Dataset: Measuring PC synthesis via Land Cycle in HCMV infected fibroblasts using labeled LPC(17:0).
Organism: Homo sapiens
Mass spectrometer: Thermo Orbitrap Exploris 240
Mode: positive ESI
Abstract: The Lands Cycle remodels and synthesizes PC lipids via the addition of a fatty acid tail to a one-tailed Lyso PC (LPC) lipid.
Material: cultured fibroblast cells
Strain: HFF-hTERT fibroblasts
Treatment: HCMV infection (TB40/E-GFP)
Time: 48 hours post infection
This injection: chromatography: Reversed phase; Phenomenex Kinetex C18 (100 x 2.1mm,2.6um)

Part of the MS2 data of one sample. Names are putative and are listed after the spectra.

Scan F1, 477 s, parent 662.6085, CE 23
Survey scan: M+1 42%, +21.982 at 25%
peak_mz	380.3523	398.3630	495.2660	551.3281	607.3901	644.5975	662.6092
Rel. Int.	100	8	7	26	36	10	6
ion	C24H46NO2+	C24H48NO3+	-	-	-	C42H78NO3+	C42H80NO4+ precursor
Scan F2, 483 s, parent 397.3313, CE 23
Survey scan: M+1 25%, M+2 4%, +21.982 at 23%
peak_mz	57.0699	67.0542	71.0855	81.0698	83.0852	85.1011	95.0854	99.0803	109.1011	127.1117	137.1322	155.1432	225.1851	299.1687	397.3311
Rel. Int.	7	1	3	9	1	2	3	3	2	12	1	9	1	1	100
ion	C4H9+	C5H7+	C5H11+	C6H9+	C6H11+	C6H13+	C7H11+	C6H11O+	C8H13+	C8H15O+	C10H17+	C10H19O+	C14H25O2+	-	C24H45O4+ precursor
Scan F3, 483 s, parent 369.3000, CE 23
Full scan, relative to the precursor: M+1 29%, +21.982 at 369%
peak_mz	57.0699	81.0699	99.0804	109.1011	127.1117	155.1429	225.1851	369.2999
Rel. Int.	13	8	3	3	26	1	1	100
ion	C4H9+	C6H9+	C6H11O+	C8H13+	C8H15O+	C10H19O+	C14H25O2+	C22H41O4+ precursor
Scan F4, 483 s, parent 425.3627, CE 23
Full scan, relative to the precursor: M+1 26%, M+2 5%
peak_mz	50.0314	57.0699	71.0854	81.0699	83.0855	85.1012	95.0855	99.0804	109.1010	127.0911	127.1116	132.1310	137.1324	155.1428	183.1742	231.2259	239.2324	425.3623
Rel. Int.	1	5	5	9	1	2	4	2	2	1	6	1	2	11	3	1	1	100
ion	-	C4H9+	C5H11+	C6H9+	C6H11+	C6H13+	C7H11+	C6H11O+	C8H13+	-	C8H15O+	-	C10H17+	C10H19O+	C12H23O+	-	-	C26H49O4+ precursor
Scan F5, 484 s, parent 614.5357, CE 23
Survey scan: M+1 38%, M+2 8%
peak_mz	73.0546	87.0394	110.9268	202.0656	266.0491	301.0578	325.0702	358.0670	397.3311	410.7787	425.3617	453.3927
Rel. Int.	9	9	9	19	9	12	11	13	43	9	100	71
ion	-	-	-	-	-	-	-	-	C24H45O4+	-	C26H49O4+	C28H53O4+

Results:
F1 (662.6085): Ion formula C42H80NO4+; adduct and structure open.
F2 (397.3313): Ion formula C24H45O4+; adduct and structure open. Possibly formed in the source.
F3 (369.3000): Ion formula C22H41O4+; adduct and structure open. Class: Fatty Acyls. Possibly formed in the source.
F4 (425.3627): Ion formula C26H49O4+; adduct and structure open. Possibly formed in the source.
F5 (614.5357): Ion C36H72NO6+, likely [M+NH4]+ of C36H68O6; structure open. Estimated probability 0.94.
